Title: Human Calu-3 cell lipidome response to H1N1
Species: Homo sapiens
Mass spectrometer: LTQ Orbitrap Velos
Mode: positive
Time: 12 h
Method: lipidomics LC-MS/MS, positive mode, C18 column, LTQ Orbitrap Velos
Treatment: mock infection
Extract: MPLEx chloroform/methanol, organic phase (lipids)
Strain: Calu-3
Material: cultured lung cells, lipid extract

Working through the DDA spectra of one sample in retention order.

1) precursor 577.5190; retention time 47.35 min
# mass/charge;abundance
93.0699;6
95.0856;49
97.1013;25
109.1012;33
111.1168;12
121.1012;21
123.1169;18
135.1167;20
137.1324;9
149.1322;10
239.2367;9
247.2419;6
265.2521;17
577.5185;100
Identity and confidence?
Composition C37H69O4+; not identified further. Class: Glycerolipids.
Assigned peaks: m/z 93.0699 C7H9+; m/z 95.0856 C7H11+; m/z 97.1013 C7H13+; m/z 109.1012 C8H13+; m/z 111.1168 C8H15+; m/z 121.1012 C9H13+; m/z 123.1169 C9H15+; m/z 135.1167 C10H15+; m/z 137.1324 C10H17+; m/z 149.1322 C11H17+; m/z 239.2367 C16H31O+; m/z 247.2419 C18H31+; m/z 265.2521 C18H33O+; m/z 577.5185 precursor

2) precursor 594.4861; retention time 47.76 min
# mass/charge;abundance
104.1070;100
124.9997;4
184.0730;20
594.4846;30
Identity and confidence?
Composition C32H69NO6P+; not identified further.
Assigned peaks: m/z 104.1070 C5H14NO+; m/z 124.9997 C2H6O4P+; m/z 184.0730 C5H15NO4P+; m/z 594.4846 precursor

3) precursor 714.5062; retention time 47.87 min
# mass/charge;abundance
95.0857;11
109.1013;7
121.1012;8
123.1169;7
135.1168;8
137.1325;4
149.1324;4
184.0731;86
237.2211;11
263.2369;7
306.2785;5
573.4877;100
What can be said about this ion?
Composition C39H73NO8P+; not identified further.
Assigned peaks: m/z 95.0857 C7H11+; m/z 109.1013 C8H13+; m/z 121.1012 C9H13+; m/z 123.1169 C9H15+; m/z 135.1168 C10H15+; m/z 137.1325 C10H17+; m/z 149.1324 C11H17+; m/z 184.0731 C5H15NO4P+; m/z 237.2211 C16H29O+; m/z 263.2369 C18H31O+; m/z 306.2785 C20H36NO+; m/z 573.4877 C37H65O4+

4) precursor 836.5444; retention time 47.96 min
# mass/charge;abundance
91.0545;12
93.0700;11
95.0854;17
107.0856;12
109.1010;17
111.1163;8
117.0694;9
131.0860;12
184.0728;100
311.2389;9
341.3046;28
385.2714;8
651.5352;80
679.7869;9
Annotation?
[M+H]+ of PS 40:6, C46H78NO10P (rule-based lipid annotation).
Assigned peaks: m/z 91.0545 C7H7+; m/z 93.0700 C7H9+; m/z 95.0854 C7H11+; m/z 107.0856 C8H11+; m/z 109.1010 C8H13+; m/z 111.1163 C8H15+; m/z 117.0694 C9H9+; m/z 131.0860 C10H11+; m/z 341.3046 C21H41O3+; m/z 385.2714 C18H42O6P+

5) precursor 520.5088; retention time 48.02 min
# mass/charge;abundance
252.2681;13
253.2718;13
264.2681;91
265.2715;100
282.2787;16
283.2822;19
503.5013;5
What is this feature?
[M+H-H2O]+ of Cer 18:1;O2/16:0, C34H67NO3 (rule-based lipid annotation).
Assigned peaks: m/z 252.2681 C17H34N+; m/z 264.2681 C18H34N+; m/z 282.2787 C18H36NO+

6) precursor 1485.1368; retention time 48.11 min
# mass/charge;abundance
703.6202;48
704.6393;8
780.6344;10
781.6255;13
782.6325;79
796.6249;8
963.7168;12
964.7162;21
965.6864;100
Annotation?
No annotation.

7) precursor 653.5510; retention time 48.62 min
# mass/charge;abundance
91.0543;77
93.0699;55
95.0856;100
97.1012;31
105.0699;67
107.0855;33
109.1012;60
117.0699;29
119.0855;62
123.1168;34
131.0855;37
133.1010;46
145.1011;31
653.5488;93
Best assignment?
Composition C43H73O4+; not identified further.
Assigned peaks: m/z 91.0543 C7H7+; m/z 93.0699 C7H9+; m/z 95.0856 C7H11+; m/z 97.1012 C7H13+; m/z 105.0699 C8H9+; m/z 107.0855 C8H11+; m/z 109.1012 C8H13+; m/z 117.0699 C9H9+; m/z 119.0855 C9H11+; m/z 123.1168 C9H15+; m/z 131.0855 C10H11+; m/z 133.1010 C10H13+; m/z 145.1011 C11H13+; m/z 653.5488 precursor

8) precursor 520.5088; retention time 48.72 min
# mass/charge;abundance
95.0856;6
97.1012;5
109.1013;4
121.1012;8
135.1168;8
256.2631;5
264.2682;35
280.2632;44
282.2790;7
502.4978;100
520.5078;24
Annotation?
Fragments are those of a ceramide. Mass fits Cer 18:1;O2/16:0, C34H67NO3, as [M+H-H2O]+.
Assigned peaks: m/z 95.0856 C7H11+; m/z 97.1012 C7H13+; m/z 109.1013 C8H13+; m/z 121.1012 C9H13+; m/z 135.1168 C10H15+; m/z 256.2631 C16H34NO+; m/z 264.2682 C18H34N+; m/z 280.2632 C18H34NO+; m/z 282.2790 C18H36NO+; m/z 502.4978 C34H64NO+ loss of H2O; m/z 520.5078 precursor

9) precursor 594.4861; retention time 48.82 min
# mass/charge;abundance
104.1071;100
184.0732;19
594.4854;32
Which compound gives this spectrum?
Composition C32H69NO6P+; not identified further.
Assigned peaks: m/z 104.1071 C5H14NO+; m/z 184.0732 C5H15NO4P+; m/z 594.4854 precursor

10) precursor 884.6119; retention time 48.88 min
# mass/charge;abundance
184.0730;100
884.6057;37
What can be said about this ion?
[M+H]+ of PC 44:9, C52H86NO8P (rule-based lipid annotation).
Assigned peaks: m/z 184.0730 C5H15NO4P+

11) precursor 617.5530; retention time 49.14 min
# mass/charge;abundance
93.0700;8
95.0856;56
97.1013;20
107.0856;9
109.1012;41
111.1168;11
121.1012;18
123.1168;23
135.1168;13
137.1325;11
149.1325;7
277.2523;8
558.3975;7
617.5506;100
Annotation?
Composition C40H73O4+; not identified further.
Assigned peaks: m/z 93.0700 C7H9+; m/z 95.0856 C7H11+; m/z 97.1013 C7H13+; m/z 107.0856 C8H11+; m/z 109.1012 C8H13+; m/z 111.1168 C8H15+; m/z 121.1012 C9H13+; m/z 123.1168 C9H15+; m/z 135.1168 C10H15+; m/z 137.1325 C10H17+; m/z 149.1325 C11H17+; m/z 277.2523 C19H33O+; m/z 617.5506 precursor

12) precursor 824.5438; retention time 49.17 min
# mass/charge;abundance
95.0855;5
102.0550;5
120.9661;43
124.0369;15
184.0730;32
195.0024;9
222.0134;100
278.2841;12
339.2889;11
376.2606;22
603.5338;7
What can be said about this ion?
Ion C43H80NNaO10P+, likely [M+Na]+ of C43H80NO10P; structure open. Class: Glycerophospholipids.
Ranked candidates for C43H80NO10P [M+Na]+: 0.25 CCCCCCCCC=CCCCCCCCC(=O)OCC(COP(=O)(O)OCC(N)C(=O)OC)OC(=O)CCCCCCCC=CCCCCCCCC; 0.05 CCCCCCCCC=CCCCCCCCC(=O)OCC(COP(=O)(O)OCCNCC(=O)O)OC(=O)CCCCCCCC=CCCCCCCCC (in silico); 0.70 none of these
Assigned peaks: m/z 95.0855 C7H11+; m/z 102.0550 C4H8NO2+; m/z 124.0369 C4H7NNaO2+; m/z 195.0024 C3H9NaO6P+; m/z 222.0134 C4H10NNaO6P+; m/z 278.2841 C19H36N+; m/z 339.2889 C21H39O3+

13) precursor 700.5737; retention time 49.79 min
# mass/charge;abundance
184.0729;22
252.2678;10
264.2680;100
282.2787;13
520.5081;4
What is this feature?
[M+H]+ of HexCer 18:1;O2/16:0, C40H77NO8 (rule-based lipid annotation). Double-bond positions are not determined.
Assigned peaks: m/z 252.2678 C17H34N+; m/z 264.2680 C18H34N+; m/z 282.2787 C18H36NO+; m/z 520.5081 C34H66NO2+

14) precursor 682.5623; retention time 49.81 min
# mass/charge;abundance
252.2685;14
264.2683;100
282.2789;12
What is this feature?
Ion C40H76NO7+, likely [M+H-H2O]+ of C40H77NO8; structure open.
Assigned peaks: m/z 252.2685 C17H34N+; m/z 264.2683 C18H34N+; m/z 282.2789 C18H36NO+

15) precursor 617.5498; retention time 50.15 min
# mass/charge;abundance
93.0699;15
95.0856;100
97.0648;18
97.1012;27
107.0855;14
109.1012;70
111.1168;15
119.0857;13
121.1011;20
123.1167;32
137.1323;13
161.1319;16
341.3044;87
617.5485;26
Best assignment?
Composition C40H73O4+; not identified further.
Assigned peaks: m/z 93.0699 C7H9+; m/z 95.0856 C7H11+; m/z 97.0648 C6H9O+; m/z 97.1012 C7H13+; m/z 107.0855 C8H11+; m/z 109.1012 C8H13+; m/z 111.1168 C8H15+; m/z 119.0857 C9H11+; m/z 121.1011 C9H13+; m/z 123.1167 C9H15+; m/z 137.1323 C10H17+; m/z 161.1319 C12H17+; m/z 341.3044 C21H41O3+; m/z 617.5485 precursor

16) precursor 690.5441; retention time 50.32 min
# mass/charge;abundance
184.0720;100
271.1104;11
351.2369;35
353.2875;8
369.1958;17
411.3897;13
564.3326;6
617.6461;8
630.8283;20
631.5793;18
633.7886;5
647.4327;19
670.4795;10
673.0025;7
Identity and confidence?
Lipid: PC O-30:1 (C38H76NO7P, [M+H]+). Sum composition; the individual chains are not resolved.

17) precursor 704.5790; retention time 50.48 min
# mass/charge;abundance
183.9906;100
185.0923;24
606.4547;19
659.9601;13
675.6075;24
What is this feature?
Unassigned.

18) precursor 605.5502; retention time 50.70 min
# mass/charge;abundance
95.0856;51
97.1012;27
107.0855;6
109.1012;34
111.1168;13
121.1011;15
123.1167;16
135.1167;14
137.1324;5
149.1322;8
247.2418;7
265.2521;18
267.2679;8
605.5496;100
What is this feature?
Ion C39H73O4+, likely [M+H-H2O]+ of C39H74O5; structure open. Class: Glycerolipids.
Assigned peaks: m/z 95.0856 C7H11+; m/z 97.1012 C7H13+; m/z 107.0855 C8H11+; m/z 109.1012 C8H13+; m/z 111.1168 C8H15+; m/z 121.1011 C9H13+; m/z 123.1167 C9H15+; m/z 135.1167 C10H15+; m/z 137.1324 C10H17+; m/z 149.1322 C11H17+; m/z 247.2418 C18H31+; m/z 265.2521 C18H33O+; m/z 267.2679 C18H35O+; m/z 605.5496 precursor

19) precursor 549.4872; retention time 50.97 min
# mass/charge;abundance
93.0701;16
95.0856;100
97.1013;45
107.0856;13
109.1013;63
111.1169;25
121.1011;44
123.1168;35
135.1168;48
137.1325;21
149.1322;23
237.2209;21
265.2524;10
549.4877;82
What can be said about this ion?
Composition C35H65O4+; not identified further. Class: Glycerolipids.
Assigned peaks: m/z 93.0701 C7H9+; m/z 95.0856 C7H11+; m/z 97.1013 C7H13+; m/z 107.0856 C8H11+; m/z 109.1013 C8H13+; m/z 111.1169 C8H15+; m/z 121.1011 C9H13+; m/z 123.1168 C9H15+; m/z 135.1168 C10H15+; m/z 137.1325 C10H17+; m/z 149.1322 C11H17+; m/z 237.2209 C16H29O+; m/z 265.2524 C18H33O+; m/z 549.4877 precursor

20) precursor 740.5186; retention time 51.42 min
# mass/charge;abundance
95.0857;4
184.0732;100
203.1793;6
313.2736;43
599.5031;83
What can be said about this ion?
Composition C41H75NO8P+; not identified further. Class: Glycerophospholipids.
Assigned peaks: m/z 95.0857 C7H11+; m/z 184.0732 C5H15NO4P+; m/z 203.1793 C15H23+; m/z 313.2736 C19H37O3+; m/z 599.5031 C39H67O4+
